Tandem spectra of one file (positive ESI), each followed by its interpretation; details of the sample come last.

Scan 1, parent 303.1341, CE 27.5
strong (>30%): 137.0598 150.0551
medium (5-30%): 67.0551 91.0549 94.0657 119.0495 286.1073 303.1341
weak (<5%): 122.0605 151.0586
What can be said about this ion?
Peaks explained: 150.0551 C8H8NO2+, 137.0598 C8H9O2+, 119.0495 C8H7O+, 94.0657 C6H8N+, 91.0549 C7H7+, 67.0551 C5H7+. C16H19N2O4+; most likely C16H18N2O4 as [M+H]+. No structure assigned.
Structure candidates for C16H18N2O4 [M+H]+, most likely first: Cc1ncc(CO)c(C=NCCc2ccc(O)c(O)c2)c1O (in silico) (0.13) | Cc1ncc(CO)c(C2NCCc3cc(O)c(O)cc32)c1O (0.03) | not listed (0.84)

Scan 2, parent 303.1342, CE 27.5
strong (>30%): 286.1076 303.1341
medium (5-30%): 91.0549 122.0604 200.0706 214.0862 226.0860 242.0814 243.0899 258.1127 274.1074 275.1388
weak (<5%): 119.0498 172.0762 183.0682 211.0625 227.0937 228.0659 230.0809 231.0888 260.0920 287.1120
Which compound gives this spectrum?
Fragments: 286.1076 C16H16NO4+, 258.1127 C15H16NO3+, 242.0814 C14H12NO3+, 91.0549 C7H7+. C16H19N2O4+; most likely C16H18N2O4 as [M+H]+. No structure assigned.

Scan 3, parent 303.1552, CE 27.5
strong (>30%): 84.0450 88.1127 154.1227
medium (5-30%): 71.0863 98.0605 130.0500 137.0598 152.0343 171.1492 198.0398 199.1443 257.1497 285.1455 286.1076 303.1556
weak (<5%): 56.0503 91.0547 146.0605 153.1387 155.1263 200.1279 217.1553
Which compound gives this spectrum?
Assigned ions: 154.1227 C9H16NO+, 130.0500 C5H8NO3+, 88.1127 C5H14N+, 84.0450 C4H6NO+. C13H23N2O6+; most likely C13H22N2O6 as [M+H]+. No structure assigned. Likely class: Carboxylic acids and derivatives.

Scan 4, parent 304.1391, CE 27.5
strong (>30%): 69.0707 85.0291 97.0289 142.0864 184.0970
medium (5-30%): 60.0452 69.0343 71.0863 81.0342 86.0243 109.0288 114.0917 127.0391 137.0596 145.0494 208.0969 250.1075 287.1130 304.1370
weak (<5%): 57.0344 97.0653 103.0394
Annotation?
Main product ions: 184.0970 C9H14NO3+, 142.0864 C7H12NO2+, 85.0291 C4H5O2+. Composition C13H22NO7+; not identified further.

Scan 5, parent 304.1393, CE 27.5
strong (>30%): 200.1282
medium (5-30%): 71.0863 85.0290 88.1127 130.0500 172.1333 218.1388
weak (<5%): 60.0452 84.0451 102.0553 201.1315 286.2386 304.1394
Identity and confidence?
Assigned ions: 200.1282 C10H18NO3+, 88.1127 C5H14N+. Composition C13H22NO7+; not identified further. Likely class: Carboxylic acids and derivatives.

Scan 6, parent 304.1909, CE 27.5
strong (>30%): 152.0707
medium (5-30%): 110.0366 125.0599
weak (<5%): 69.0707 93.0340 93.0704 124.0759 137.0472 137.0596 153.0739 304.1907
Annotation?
Peaks explained: 152.0707 C8H10NO2+, 125.0599 C7H9O2+. Composition C18H26NO3+; not identified further.

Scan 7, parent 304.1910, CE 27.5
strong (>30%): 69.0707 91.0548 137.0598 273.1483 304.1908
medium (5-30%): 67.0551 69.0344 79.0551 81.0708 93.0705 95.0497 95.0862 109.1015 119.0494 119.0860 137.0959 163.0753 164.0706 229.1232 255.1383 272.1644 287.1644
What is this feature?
Composition C18H26NO3+; not identified further.

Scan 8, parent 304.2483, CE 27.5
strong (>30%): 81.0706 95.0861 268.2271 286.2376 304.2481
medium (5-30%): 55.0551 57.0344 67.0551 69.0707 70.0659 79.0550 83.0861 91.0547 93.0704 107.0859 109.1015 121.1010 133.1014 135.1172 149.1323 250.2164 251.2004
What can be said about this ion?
Fragments: 286.2376 C16H32NO3+, 268.2271 C16H30NO2+. C16H34NO4+; most likely C16H33NO4 as [M+H]+. No structure assigned.

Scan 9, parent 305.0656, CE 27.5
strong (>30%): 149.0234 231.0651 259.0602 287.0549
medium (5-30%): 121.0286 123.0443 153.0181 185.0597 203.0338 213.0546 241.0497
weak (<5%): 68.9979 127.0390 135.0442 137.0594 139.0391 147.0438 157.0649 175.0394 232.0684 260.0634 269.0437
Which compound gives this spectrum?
Level 2: Taxifolin | C15H12O7 | [M+H]+ | O=C1c2c(O)cc(O)cc2OC(c2ccc(O)c(O)c2)C1O Ambiguous: 2-(3,4-dihydroxyphenyl)-3,5,7-trihydroxy-2,3-dihydrochromen-4-one (O=C1C(O)c2c(O)cc(O)cc2OC1c1ccc(O)c(O)c1) fits too. (Phenylpropanoids and polyketides / Flavonoids).

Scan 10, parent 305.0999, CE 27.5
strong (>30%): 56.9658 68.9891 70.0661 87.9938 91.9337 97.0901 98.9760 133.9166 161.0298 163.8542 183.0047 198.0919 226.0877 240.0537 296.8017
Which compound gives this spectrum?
Unassigned.

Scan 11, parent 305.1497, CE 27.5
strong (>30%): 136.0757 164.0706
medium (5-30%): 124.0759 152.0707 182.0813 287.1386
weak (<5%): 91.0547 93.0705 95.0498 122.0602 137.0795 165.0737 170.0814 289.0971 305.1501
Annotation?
Composition C16H21N2O4+; not identified further. Likely class: Pyridines and derivatives.

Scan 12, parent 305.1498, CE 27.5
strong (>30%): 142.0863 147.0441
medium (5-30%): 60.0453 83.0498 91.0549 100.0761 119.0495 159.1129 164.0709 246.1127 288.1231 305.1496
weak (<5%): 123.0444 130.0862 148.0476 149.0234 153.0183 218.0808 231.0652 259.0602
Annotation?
C16H21N2O4+; most likely C16H20N2O4 as [M+H]+. No structure assigned.

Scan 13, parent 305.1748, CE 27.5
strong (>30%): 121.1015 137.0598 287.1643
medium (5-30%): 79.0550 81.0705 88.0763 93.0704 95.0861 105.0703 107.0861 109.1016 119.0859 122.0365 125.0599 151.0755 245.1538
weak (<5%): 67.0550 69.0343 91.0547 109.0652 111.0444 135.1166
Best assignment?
Fragment formulas: 137.0598 C8H9O2+, 121.1015 C9H13+. Composition C18H25O4+; not identified further.

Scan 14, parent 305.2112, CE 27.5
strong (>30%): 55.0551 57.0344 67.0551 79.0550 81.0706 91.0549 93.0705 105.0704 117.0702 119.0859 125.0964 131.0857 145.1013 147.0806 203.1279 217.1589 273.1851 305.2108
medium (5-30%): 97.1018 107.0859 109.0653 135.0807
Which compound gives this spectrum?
Fragments: 273.1851 C18H25O2+, 119.0859 C9H11+, 91.0549 C7H7+, 57.0344 C3H5O+. Composition C19H29O3+; not identified further.

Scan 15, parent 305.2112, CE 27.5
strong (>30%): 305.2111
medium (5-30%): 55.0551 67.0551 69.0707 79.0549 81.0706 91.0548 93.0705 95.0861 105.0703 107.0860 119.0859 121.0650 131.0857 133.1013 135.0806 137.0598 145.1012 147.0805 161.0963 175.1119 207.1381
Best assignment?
Main product ions: 121.0650 C8H9O+, 105.0703 C8H9+, 93.0705 C7H9+, 91.0548 C7H7+, 79.0549 C6H7+, 55.0551 C4H7+. Composition C19H29O3+; not identified further.

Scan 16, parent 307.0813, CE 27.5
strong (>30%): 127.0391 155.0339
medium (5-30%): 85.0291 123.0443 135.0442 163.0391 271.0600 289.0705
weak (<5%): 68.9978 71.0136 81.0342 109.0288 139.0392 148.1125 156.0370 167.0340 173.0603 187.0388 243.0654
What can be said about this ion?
Peaks explained: 271.0600 C15H11O5+, 163.0391 C9H7O3+, 155.0339 C7H7O4+, 135.0442 C8H7O2+, 127.0391 C6H7O3+, 123.0443 C7H7O2+. C15H15O7+; most likely C15H14O7 as [M+H]+. No structure assigned.
Structure candidates for C15H14O7 [M+H]+, most likely first: Leucocyanidin, Oc1cc(O)c2c(c1)OC(c1ccc(O)c(O)c1)C(O)C2O (0.09) | Oc1ccc(C2Oc3cc(O)cc(O)c3C(O)C2O)c(O)c1 (0.03) | not listed (0.88)

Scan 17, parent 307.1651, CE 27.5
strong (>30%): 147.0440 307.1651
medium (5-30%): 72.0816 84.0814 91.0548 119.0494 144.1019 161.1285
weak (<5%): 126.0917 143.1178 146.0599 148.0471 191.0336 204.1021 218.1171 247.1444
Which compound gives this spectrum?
Peaks explained: 147.0440 C9H7O2+, 119.0494 C8H7O+. C16H23N2O4+; most likely C16H22N2O4 as [M+H]+. No structure assigned.

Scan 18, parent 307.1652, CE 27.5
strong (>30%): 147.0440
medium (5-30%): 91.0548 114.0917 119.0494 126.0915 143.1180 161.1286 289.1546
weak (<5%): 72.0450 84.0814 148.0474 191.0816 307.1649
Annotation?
Fragments: 289.1546 C16H21N2O3+, 147.0440 C9H7O2+, 143.1180 C7H15N2O+, 119.0494 C8H7O+. C16H23N2O4+; most likely C16H22N2O4 as [M+H]+. No structure assigned.

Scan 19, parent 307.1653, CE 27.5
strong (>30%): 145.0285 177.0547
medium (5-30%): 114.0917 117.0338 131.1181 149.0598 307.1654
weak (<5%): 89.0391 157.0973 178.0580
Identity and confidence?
Fragment formulas: 177.0547 C10H9O3+, 145.0285 C9H5O2+, 131.1181 C6H15N2O+, 117.0338 C8H5O+. N-(4-acetamidobutyl)-3-(4-hydroxy-3-methoxyphenyl)prop-2-enamide, C16H22N2O4, [M+H]+, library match (level 2). SMILES COc1cc(C=CC(=O)NCCCCNC(C)=O)ccc1O. Class: Cinnamic acids and derivatives. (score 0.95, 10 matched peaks).

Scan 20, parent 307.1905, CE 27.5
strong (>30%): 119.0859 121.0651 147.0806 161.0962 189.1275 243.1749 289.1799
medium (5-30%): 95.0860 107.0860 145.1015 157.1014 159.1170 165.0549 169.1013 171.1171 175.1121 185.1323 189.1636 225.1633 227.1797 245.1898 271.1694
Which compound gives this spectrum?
Assigned ions: 289.1799 C18H25O3+, 189.1275 C13H17O+, 161.0962 C11H13O+, 121.0651 C8H9O+. Composition C18H27O4+; not identified further.

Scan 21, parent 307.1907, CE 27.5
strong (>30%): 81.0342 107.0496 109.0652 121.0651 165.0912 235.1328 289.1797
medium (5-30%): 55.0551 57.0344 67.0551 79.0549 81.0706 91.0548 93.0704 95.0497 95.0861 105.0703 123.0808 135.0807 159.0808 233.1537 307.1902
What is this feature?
Assigned ions: 235.1328 C14H19O3+, 107.0496 C7H7O+. Composition C18H27O4+; not identified further.

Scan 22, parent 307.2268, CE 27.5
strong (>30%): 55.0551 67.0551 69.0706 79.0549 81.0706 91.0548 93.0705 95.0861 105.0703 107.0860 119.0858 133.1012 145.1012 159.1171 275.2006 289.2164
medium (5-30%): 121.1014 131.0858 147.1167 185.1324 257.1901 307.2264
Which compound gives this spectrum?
Main product ions: 275.2006 C18H27O2+, 107.0860 C8H11+, 93.0705 C7H9+, 79.0549 C6H7+. Composition C19H31O3+; not identified further.

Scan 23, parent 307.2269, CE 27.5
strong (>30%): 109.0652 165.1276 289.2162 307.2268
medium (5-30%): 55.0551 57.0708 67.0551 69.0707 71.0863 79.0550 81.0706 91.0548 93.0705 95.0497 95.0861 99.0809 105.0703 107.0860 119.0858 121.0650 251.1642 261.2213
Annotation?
Main product ions: 289.2162 C19H29O2+, 165.1276 C11H17O+, 109.0652 C7H9O+. Composition C19H31O3+; not identified further.
Structure candidates for C19H30O3 [M+H]+, most likely first: 9-(3-methyl-5-pentylfuran-2-yl)non-8-enoic acid, CCCCCc1cc(C)c(C=CCCCCCCC(=O)O)o1 (0.36) | not listed (0.64)

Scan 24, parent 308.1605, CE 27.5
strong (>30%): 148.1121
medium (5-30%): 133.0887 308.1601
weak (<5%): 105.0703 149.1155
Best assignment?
C15H22N3O4+; most likely C15H21N3O4 as [M+H]+. No structure assigned. Likely class: Carboxylic acids and derivatives.
Structure candidates for C15H21N3O4 [M+H]+, most likely first: CN(C)C(Cc1ccccc1)C(=O)NC(CC(N)=O)C(=O)O (in silico) (0.23) | not listed (0.77)

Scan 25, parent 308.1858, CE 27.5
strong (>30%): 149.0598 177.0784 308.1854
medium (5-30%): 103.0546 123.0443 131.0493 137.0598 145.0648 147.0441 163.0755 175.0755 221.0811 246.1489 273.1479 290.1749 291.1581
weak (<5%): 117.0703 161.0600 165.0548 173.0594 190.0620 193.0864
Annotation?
Peaks explained: 246.1489 C15H20NO2+, 149.0598 C9H9O2+. Composition C17H26NO4+; not identified further.

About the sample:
Species named by the depositors: Sagittaria trifolia
MS platform: Q Exactive
Data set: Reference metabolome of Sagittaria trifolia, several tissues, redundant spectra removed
